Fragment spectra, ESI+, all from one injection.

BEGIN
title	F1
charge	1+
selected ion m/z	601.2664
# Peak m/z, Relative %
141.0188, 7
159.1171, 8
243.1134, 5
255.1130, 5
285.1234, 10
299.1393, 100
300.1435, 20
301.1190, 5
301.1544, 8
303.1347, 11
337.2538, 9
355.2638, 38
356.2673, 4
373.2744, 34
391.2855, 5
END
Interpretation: Main product ions: 303.1347 C16H19N2O4+, 301.1544 C17H21N2O3+, 299.1393 C17H19N2O3+, 285.1234 C16H17N2O3+, 159.1171 C12H15+, 141.0188 C6H5O4+. C33H37N4O7+; most likely C33H36N4O7 as [M+H]+. No structure assigned. Class: Tetrapyrroles and derivatives. RT = 3.8 min

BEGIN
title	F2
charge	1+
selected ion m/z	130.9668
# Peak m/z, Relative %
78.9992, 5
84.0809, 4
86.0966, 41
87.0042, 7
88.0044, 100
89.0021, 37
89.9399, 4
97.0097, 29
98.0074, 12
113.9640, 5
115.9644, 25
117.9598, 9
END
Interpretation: No annotation. RT = 3.8 min

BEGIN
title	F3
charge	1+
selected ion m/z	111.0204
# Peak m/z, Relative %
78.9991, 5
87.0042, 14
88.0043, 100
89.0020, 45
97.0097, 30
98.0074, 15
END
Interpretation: No confident match or formula. RT = 3.8 min

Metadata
Organism: Homo sapiens
Mass spectrometer: Q Exactive
Study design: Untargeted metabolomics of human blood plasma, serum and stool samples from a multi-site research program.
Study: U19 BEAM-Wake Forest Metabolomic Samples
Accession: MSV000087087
